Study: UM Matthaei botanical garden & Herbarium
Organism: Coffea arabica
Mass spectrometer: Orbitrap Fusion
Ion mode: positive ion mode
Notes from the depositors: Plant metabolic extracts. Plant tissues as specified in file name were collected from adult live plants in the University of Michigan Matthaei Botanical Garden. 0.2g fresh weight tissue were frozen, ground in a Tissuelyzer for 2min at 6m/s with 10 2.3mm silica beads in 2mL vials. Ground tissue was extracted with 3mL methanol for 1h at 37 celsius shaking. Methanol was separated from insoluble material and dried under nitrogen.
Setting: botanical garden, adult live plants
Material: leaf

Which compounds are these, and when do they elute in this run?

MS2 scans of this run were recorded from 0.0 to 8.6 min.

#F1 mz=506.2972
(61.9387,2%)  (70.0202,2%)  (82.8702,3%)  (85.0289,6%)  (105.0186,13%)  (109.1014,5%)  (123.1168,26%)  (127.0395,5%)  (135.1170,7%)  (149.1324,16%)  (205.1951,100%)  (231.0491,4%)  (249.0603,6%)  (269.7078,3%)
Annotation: C24H44NO10+; most likely C24H40O10 as [M+NH4]+. No structure assigned. Estimated probability 0.99. Elutes at 6.0 min.
Peaks: m/z 249.0603 C9H13O8+; m/z 231.0491 C9H11O7+; m/z 205.1951 C15H25+; m/z 149.1324 C11H17+; m/z 135.1170 C10H15+; m/z 127.0395 C6H7O3+; m/z 123.1168 C9H15+; m/z 109.1014 C8H13+; m/z 105.0186 C3H5O4+; m/z 85.0289 C4H5O2+

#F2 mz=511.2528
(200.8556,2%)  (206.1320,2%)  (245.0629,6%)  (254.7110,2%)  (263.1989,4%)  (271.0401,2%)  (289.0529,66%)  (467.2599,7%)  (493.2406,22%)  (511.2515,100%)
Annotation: C24H40NaO10+; most likely C24H40O10 as [M+Na]+. No structure assigned. Estimated probability 0.98. Elutes at 6.0 min.
Peaks: m/z 511.2515 precursor; m/z 493.2406 C24H38NaO9+; m/z 467.2599 C23H40NaO8+; m/z 289.0529 C9H14NaO9+; m/z 263.1989 C15H28NaO2+; m/z 245.0629 C8H14NaO7+

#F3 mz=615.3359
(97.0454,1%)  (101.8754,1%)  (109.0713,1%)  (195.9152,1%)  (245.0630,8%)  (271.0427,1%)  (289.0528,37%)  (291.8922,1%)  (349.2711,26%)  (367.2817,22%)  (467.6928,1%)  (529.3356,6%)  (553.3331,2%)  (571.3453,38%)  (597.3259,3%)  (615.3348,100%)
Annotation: C29H52NaO12+; most likely C29H52O12 as [M+Na]+. No structure assigned. Estimated probability 0.92. Elutes at 5.8 min.
Peaks: m/z 615.3348 precursor; m/z 597.3259 C29H50NaO11+; m/z 571.3453 C28H52NaO10+; m/z 553.3331 C28H50NaO9+; m/z 529.3356 C26H50NaO9+; m/z 367.2817 C20H40NaO4+; m/z 349.2711 C20H38NaO3+; m/z 289.0528 C9H14NaO9+; m/z 245.0630 C8H14NaO7+

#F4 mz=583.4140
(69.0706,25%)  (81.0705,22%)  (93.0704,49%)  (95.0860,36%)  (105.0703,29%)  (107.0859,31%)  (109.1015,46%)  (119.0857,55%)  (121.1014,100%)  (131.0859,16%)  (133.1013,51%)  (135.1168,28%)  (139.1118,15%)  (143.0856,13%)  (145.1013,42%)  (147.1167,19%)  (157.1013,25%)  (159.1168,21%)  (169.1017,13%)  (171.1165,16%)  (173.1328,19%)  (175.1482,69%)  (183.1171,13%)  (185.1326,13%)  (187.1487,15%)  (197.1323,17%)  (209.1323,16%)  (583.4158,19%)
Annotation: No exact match. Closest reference: Astaxanthin, CC(C=CC=C(C)C=CC1C(C)C(=O)C(=O)CC1(C)C)=CC=CC=C(C)C=CC=C(C)C=CC1C(C)C(=O)C(=O)CC1(C)C ([M+H]+ 597.3938), shifted by -13.9793 (+H2 -O). That gives C40H54O3 ([M+H]+). Suggests a carbonyl reduced to CH2. Treat the relationship as a lead only. Elutes at 7.8 min.
Peaks: m/z 583.4158 precursor; m/z 209.1323 C16H17+; m/z 197.1323 C15H17+; m/z 187.1487 C14H19+; m/z 185.1326 C14H17+; m/z 183.1171 C14H15+; m/z 175.1482 C13H19+; m/z 173.1328 C13H17+; m/z 171.1165 C13H15+; m/z 169.1017 C13H13+; m/z 159.1168 C12H15+; m/z 157.1013 C12H13+; m/z 147.1167 C11H15+; m/z 145.1013 C11H13+; m/z 143.0856 C11H11+; m/z 135.1168 C10H15+; m/z 133.1013 C10H13+; m/z 131.0859 C10H11+; m/z 121.1014 C9H13+; m/z 119.0857 C9H11+; m/z 109.1015 C8H13+; m/z 107.0859 C8H11+; m/z 105.0703 C8H9+; m/z 95.0860 C7H11+; m/z 93.0704 C7H9+; m/z 81.0705 C6H9+; m/z 69.0706 C5H9+

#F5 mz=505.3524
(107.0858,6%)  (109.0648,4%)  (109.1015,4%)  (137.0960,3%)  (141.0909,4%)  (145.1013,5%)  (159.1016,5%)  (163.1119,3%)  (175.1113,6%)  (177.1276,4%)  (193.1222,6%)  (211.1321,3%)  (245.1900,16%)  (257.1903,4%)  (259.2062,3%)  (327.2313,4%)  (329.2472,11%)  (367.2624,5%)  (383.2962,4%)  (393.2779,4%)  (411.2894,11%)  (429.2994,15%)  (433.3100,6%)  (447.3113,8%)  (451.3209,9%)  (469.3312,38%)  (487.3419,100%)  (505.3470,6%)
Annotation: The ion is C30H49O6+. Estimated probability 1.00. Elutes at 7.2 min.
Peaks: m/z 505.3470 precursor; m/z 487.3419 C30H47O5+; m/z 469.3312 C30H45O4+; m/z 451.3209 C30H43O3+; m/z 447.3113 C27H43O5+; m/z 433.3100 C30H41O2+; m/z 429.2994 C27H41O4+; m/z 411.2894 C27H39O3+; m/z 393.2779 C27H37O2+; m/z 383.2962 C26H39O2+; m/z 329.2472 C22H33O2+; m/z 327.2313 C22H31O2+; m/z 245.1900 C17H25O+; m/z 193.1222 C12H17O2+; m/z 175.1113 C12H15O+; m/z 159.1016 C8H15O3+; m/z 145.1013 C11H13+; m/z 141.0909 C8H13O2+; m/z 107.0858 C8H11+

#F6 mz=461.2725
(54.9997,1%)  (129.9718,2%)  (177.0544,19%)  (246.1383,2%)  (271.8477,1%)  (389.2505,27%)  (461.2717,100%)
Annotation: C21H42NaO9+; most likely C21H42O9 as [M+Na]+. No structure assigned. Another ion of the same compound would help confirm this. Estimated probability 0.93. Elutes at 6.3 min.
Peaks: m/z 461.2717 precursor; m/z 389.2505 C18H38NaO7+; m/z 177.0544 C10H9O3+

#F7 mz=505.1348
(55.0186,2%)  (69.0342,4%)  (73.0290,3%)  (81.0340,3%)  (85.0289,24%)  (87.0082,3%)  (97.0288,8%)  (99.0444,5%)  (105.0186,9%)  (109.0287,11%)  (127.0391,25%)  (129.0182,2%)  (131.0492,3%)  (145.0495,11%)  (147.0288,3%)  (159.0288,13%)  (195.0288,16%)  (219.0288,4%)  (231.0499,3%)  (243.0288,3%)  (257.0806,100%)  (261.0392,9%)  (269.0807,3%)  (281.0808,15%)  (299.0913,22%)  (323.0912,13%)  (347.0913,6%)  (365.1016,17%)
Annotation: C24H25O12+; most likely C24H24O12 as [M+H]+. No structure assigned. Class: Flavonoids. Estimated probability 1.00. Elutes at 5.8 min.
Structure candidates for C24H24O12 [M+H]+, most likely first: O=C(O)CC(=O)OCC1OC(Oc2cc(O)c3c(c2)OC(c2ccccc2)CC3=O)C(O)C(O)C1O (in silico): 18%; O=C(O)CC(=O)OCC1OC(Oc2cc(O)cc3c2C(=O)CC(c2ccccc2)O3)C(O)C(O)C1O (in silico): 3%; something else: 79%
Peaks: m/z 365.1016 C21H17O6+; m/z 347.0913 C21H15O5+; m/z 323.0912 C19H15O5+; m/z 299.0913 C17H15O5+; m/z 281.0808 C17H13O4+; m/z 261.0392 C13H9O6+; m/z 257.0806 C15H13O4+; m/z 195.0288 C9H7O5+; m/z 159.0288 C6H7O5+; m/z 145.0495 C6H9O4+; m/z 127.0391 C6H7O3+; m/z 109.0287 C6H5O2+; m/z 105.0186 C3H5O4+; m/z 99.0444 C5H7O2+; m/z 97.0288 C5H5O2+; m/z 85.0289 C4H5O2+; m/z 69.0342 C4H5O+

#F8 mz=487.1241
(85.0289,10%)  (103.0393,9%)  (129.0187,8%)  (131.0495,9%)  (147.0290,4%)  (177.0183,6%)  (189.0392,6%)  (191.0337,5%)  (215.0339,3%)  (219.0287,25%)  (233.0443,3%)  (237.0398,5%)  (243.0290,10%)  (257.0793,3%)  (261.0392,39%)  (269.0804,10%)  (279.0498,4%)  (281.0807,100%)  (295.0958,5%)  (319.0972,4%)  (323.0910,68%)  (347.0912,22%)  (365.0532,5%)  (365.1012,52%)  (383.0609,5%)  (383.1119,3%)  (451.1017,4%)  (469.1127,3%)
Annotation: Best ion formula, uncertain: C24H23O11+. Estimated probability 0.68. Elutes at 5.8 min.
Peaks: m/z 451.1017 C24H19O9+; m/z 383.0609 C16H15O11+; m/z 365.1012 C21H17O6+; m/z 347.0912 C21H15O5+; m/z 323.0910 C19H15O5+; m/z 319.0972 C20H15O4+; m/z 295.0958 C18H15O4+; m/z 281.0807 C17H13O4+; m/z 279.0498 C13H11O7+; m/z 269.0804 C16H13O4+; m/z 261.0392 C13H9O6+; m/z 243.0290 C13H7O5+; m/z 237.0398 C11H9O6+; m/z 219.0287 C11H7O5+; m/z 191.0337 C10H7O4+; m/z 189.0392 C7H9O6+; m/z 177.0183 C9H5O4+; m/z 147.0290 C5H7O5+; m/z 131.0495 C9H7O+; m/z 129.0187 C5H5O4+; m/z 103.0393 C4H7O3+; m/z 85.0289 C4H5O2+
